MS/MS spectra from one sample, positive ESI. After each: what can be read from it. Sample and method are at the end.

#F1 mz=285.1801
picco 86.094: 16.9
picco 93.063: 10.5
picco 132.101: 100.0 "C6H14NO2+"
picco 133.107: 20.3
picco 152.055: 29.3
picco 153.042: 15.0
picco 154.061: 14.7
picco 154.085: 98.1
picco 155.058: 13.2
picco 213.052: 11.3
picco 220.214: 19.2
picco 253.174: 16.5
picco 260.961: 10.5
picco 261.127: 15.8
picco 265.254: 13.5
picco 274.163: 11.3
picco 283.265: 18.8
picco 285.177: 18.4 "precursor"
Annotation: Composition C12H26N2NaO4+; not identified further. Another ion of the same compound would help confirm this. (p = 0.98). RT = 36 s

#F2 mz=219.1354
picco 86.095: 5.4 "C5H12N+"
picco 98.976: 5.7
picco 104.058: 3.0
picco 107.012: 3.6
picco 107.083: 2.4 "C3H11N2O2+"
picco 125.992: 4.9
picco 132.103: 27.6 "C6H14NO2+ loss of C3H5NO2"
picco 133.106: 2.4
picco 149.014: 2.3
picco 159.009: 2.4
picco 171.155: 3.6
picco 172.131: 3.2
picco 172.161: 2.9
picco 173.129: 35.2 "C8H17N2O2+ loss of CH2O2"
picco 177.006: 3.6
picco 201.095: 2.4
picco 201.125: 11.2 "C9H17N2O3+ loss of H2O"
picco 219.135: 100.0 "precursor"
Annotation: Ion C9H19N2O4+, likely [M+H]+ of C9H18N2O4; structure open. (p = 0.95). RT = 65 s.
Chance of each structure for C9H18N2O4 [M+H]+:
Serylleucine, CC(C)CC(NC(=O)C(N)CO)C(=O)O (23%)
CC(C)CC(NC(=O)C(O)CN)C(=O)O (20%)
none of these (57%)

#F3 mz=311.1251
picco 84.043: 19.2 "C4H6NO+"
picco 120.083: 15.9
picco 123.044: 10.9 "C7H7O2+"
picco 130.053: 11.1
picco 136.077: 58.2 "C8H10NO+"
picco 137.080: 10.3
picco 147.044: 20.3 "C9H7O2+"
picco 165.056: 44.9 "C9H9O3+"
picco 182.082: 100.0 "C9H12NO3+"
picco 183.085: 11.5
picco 197.128: 7.2
picco 202.087: 14.7 "C12H12NO2+"
picco 205.099: 13.9
picco 207.109: 7.8
picco 213.127: 16.3
picco 248.093: 19.8 "C13H14NO4+ loss of CH5NO2"
picco 294.095: 10.5 "C14H16NO6+ loss of NH3"
picco 311.126: 97.2 "precursor"
Annotation: Level 3: C14H18N2O6 | [M+H]+ | Glutamyltyrosine or isomer | c1cc(O)ccc1CC(N=C(O)CCC(N)C(=O)O)C(=O)O. RT = 101 s

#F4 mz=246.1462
picco 84.043: 8.0 "C4H6NO+"
picco 86.096: 64.3 "C5H12N+"
picco 87.055: 10.9 "C3H7N2O+"
picco 115.051: 9.2 "C4H7N2O2+"
picco 115.090: 6.6
picco 132.102: 100.0 "C6H14NO2+"
picco 136.074: 6.4
picco 143.118: 6.9 "C7H15N2O+"
picco 171.083: 5.2
picco 175.112: 6.4
picco 184.051: 6.8
picco 189.124: 12.1 "C8H17N2O3+ loss of C2H3NO"
picco 200.130: 9.6
picco 201.125: 7.1 "C9H17N2O3+ loss of CH3NO"
picco 227.149: 9.7
picco 228.140: 11.5
picco 244.166: 6.5
picco 246.145: 11.7 "precursor"
Annotation: Ion C10H20N3O4+, likely [M+H]+ of C10H19N3O4; structure open. (p = 0.97). RT = 102 s.
Chance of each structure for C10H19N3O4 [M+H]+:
Gly-Gly-Leu, CC(C)CC(NC(=O)CNC(=O)CN)C(=O)O (22%)
Gly-Gly-Ile, CCC(C)C(NC(=O)CNC(=O)CN)C(=O)O (7%)
none of these (71%)

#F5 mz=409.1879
picco 86.096: 6.0 "C5H12N+"
picco 118.067: 4.1
picco 120.082: 2.7
picco 129.102: 4.6 "C6H13N2O+"
picco 130.067: 3.1
picco 132.081: 3.1
picco 136.077: 5.3 "C8H10NO+"
picco 144.082: 6.4 "C10H10N+"
picco 146.061: 21.8 "C9H8NO+"
picco 159.093: 7.8 "C10H11N2+"
picco 188.072: 100.0 "C11H10NO2+"
picco 189.074: 3.5
picco 205.099: 72.0 "C11H13N2O2+"
picco 206.100: 12.1
picco 245.116: 4.0
picco 400.684: 2.9
picco 401.703: 2.6
picco 407.266: 4.2
Annotation: Composition C22H25N4O4+; not identified further. (p = 0.99). RT = 112 s

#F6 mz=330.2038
picco 86.095: 37.9
picco 110.070: 14.0 "C5H8N3+"
picco 120.064: 6.6
picco 143.118: 6.9 "C7H15N2O+"
picco 155.080: 7.3
picco 173.095: 22.1
picco 183.151: 9.7 "C10H19N2O+"
picco 186.126: 17.4
picco 187.108: 9.3 "C8H15N2O3+"
picco 199.111: 9.8 "C14H15O+"
picco 201.089: 37.3 "C8H13N2O4+"
picco 211.147: 17.2
picco 214.122: 16.3 "C14H16NO+"
picco 215.104: 7.4 "C9H15N2O4+"
picco 217.119: 95.9 "C9H17N2O4+"
picco 227.176: 6.6 "C12H23N2O2+"
picco 261.153: 7.2
picco 330.202: 100.0 "precursor"
Annotation: Ion C15H28N3O5+, likely [M+H]+ of C15H27N3O5; structure open. (p = 0.94). RT = 119 s.
Chance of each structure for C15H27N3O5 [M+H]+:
Ile-Pro-Thr, CCC(C)C(N)C(=O)N1CCCC1C(=O)NC(C(=O)O)C(C)O (19%)
Leu-Pro-Thr, CC(C)CC(N)C(=O)N1CCCC1C(=O)NC(C(=O)O)C(C)O (6%)
Ile-Thr-Pro, CCC(C)C(N)C(=O)NC(C(=O)N1CCCC1C(=O)O)C(C)O (3%)
none of these (72%)

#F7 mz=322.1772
picco 86.096: 44.3 "C5H12N+"
picco 116.069: 26.1 "C5H10NO2+"
picco 120.080: 100.0 "C8H10N+"
picco 129.102: 77.4 "C6H13N2O+"
picco 130.066: 11.7 "C9H8N+"
picco 136.080: 13.8
picco 143.117: 17.7 "C7H15N2O+"
picco 155.086: 12.8 "C12H11+"
picco 157.096: 25.4 "C7H13N2O2+"
picco 159.090: 12.4
picco 166.088: 21.2 "C9H12NO2+"
picco 178.107: 11.2 "C7H16NO4+"
picco 205.097: 13.3 "C11H13N2O2+"
picco 208.060: 22.1 "C10H10NO4+"
picco 235.117: 12.1
picco 303.143: 14.5
picco 320.151: 32.4
picco 322.176: 27.1 "precursor"
Annotation: Ion C16H24N3O4+, likely [M+H]+ of C16H23N3O4; structure open. (p = 0.99). RT = 150 s.
Chance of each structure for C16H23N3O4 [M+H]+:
Val-Gly-Phe, CC(C)C(N)C(=O)NCC(=O)NC(Cc1ccccc1)C(=O)O (8%)
Gly-Phe-Val, CC(C)C(NC(=O)C(Cc1ccccc1)NC(=O)CN)C(=O)O (4%)
none of these (88%)

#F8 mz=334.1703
picco 86.095: 32.8 "C5H12N+"
picco 116.071: 7.7 "C5H10NO2+"
picco 120.081: 18.4 "C8H10N+"
picco 133.032: 7.9 "C5H9O2S+"
picco 143.117: 22.4
picco 147.114: 6.7
picco 166.090: 6.3 "C6H16NO2S+"
picco 171.112: 17.6
picco 173.127: 14.4
picco 194.152: 7.2
picco 201.128: 7.6 "C14H17O+"
picco 207.115: 6.3
picco 222.150: 10.7 "C13H20NO2+"
picco 240.160: 37.8 "C13H22NO3+ loss of C2H6O2S"
picco 241.163: 8.6
picco 288.165: 27.3 "C14H26NO3S+ loss of CH2O2"
picco 289.167: 8.7
picco 334.169: 100.0 "precursor"
Annotation: Ion C15H28NO5S+, likely [M+H]+ of C15H27NO5S; structure open. Likely class: Carboxylic acids and derivatives. (p = 0.90). RT = 173 s.
Chance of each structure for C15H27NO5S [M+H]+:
CSCCC(NC(=O)CCCCCCCCC(=O)O)C(=O)O (in silico) (16%)
none of these (84%)

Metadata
Species: Mus musculus
Mass spectrometer: maXis
Preparation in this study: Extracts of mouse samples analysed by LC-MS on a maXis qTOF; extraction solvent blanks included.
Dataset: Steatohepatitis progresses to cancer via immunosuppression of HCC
